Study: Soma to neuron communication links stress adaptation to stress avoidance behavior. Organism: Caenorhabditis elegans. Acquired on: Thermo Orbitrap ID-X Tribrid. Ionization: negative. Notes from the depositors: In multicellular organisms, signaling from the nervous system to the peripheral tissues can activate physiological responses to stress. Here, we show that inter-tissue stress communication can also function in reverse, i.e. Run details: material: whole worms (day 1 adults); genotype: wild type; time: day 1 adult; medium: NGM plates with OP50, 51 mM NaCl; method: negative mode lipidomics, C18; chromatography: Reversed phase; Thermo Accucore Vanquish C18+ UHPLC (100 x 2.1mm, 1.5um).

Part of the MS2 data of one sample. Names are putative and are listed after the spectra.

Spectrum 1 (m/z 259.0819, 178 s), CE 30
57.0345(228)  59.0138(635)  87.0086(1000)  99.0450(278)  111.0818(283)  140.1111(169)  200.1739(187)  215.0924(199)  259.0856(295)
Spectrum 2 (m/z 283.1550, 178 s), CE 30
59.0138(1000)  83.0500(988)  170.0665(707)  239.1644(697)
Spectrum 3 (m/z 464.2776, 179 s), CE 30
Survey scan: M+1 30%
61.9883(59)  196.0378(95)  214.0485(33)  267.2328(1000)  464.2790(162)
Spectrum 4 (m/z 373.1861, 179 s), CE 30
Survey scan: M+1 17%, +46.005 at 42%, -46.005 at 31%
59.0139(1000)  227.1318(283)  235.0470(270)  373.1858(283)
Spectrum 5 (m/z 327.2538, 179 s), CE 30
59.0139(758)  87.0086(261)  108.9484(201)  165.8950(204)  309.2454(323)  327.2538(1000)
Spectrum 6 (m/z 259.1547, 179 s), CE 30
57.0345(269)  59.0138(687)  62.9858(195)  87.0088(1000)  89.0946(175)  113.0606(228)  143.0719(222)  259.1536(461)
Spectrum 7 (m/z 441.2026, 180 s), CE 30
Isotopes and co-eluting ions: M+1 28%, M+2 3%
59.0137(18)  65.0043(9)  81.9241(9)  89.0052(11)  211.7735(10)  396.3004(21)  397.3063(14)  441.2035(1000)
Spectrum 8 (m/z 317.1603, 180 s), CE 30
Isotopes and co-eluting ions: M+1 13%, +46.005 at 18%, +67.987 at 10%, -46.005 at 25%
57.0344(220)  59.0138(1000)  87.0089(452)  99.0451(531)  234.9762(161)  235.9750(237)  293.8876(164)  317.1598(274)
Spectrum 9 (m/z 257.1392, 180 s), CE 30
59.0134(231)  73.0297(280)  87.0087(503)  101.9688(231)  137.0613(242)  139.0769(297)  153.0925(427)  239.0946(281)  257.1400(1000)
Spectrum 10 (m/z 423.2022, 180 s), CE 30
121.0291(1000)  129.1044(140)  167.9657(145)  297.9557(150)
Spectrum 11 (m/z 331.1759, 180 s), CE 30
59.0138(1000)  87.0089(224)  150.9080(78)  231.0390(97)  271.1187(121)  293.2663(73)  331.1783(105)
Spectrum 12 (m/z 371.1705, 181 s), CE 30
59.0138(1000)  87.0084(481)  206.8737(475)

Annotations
1 (259.0819): Ion formula C11H15O7-; adduct and structure open. Confidence 0.99.
Annotated peaks: 215.0924: C10H15O5-; 111.0818: C7H11O-; 99.0450: C5H7O2-; 87.0086: C3H3O3-; 59.0138: C2H3O2-; 57.0345: C3H5O-
2 (283.1550): Ion formula C15H23O5-; adduct and structure open.
Annotated peaks: 239.1644: C14H23O3-; 83.0500: C5H7O-; 59.0138: C2H3O2-
3 (464.2776): Fragments are those of a lysophosphatidylethanolamine. Mass fits LPE 17:1, C22H44NO7P, as [M-H]-. The chain is known only by its carbons and double bonds.
Annotated peaks: 464.2790: C22H43NO7P- precursor; 267.2328: C17H31O2-; 196.0378: C5H11NO5P-
4 (373.1861): Ion formula C18H29O8-; adduct and structure open.
Annotated peaks: 373.1858: C18H29O8- precursor; 59.0139: C2H3O2-
5 (327.2538): Ion formula C19H35O4-; adduct and structure open. Confidence 0.96.
Annotated peaks: 327.2538: C19H35O4- precursor; 87.0086: C3H3O3-; 59.0139: C2H3O2-
6 (259.1547): Ion formula C13H23O5-; adduct and structure open. Confidence 0.99.
Annotated peaks: 259.1536: C13H23O5- precursor; 143.0719: C7H11O3-; 113.0606: C6H9O2-; 87.0088: C3H3O3-; 59.0138: C2H3O2-; 57.0345: C3H5O-
7 (441.2026): No annotation.
8 (317.1603): Tentative composition C15H25O7-.
Annotated peaks: 317.1598: C15H25O7- precursor; 99.0451: C5H7O2-; 87.0089: C3H3O3-; 59.0138: C2H3O2-; 57.0344: C3H5O-
9 (257.1392): Ion formula C13H21O5-; adduct and structure open.
Annotated peaks: 257.1400: C13H21O5- precursor; 153.0925: C9H13O2-; 139.0769: C8H11O2-; 137.0613: C8H9O2-; 87.0087: C3H3O3-; 73.0297: C3H5O2-; 59.0134: C2H3O2-
10 (423.2022): Ion formula C22H31O8-; adduct and structure open.
Annotated peaks: 121.0291: C7H5O2-
11 (331.1759): Ion formula C16H27O7-; adduct and structure open. Confidence 0.98.
Annotated peaks: 331.1783: C16H27O7- precursor; 271.1187: C13H19O6-; 87.0089: C3H3O3-; 59.0138: C2H3O2-
12 (371.1705): Ion formula C18H27O8-; adduct and structure open. Confidence 0.95.
Annotated peaks: 87.0084: C3H3O3-; 59.0138: C2H3O2-
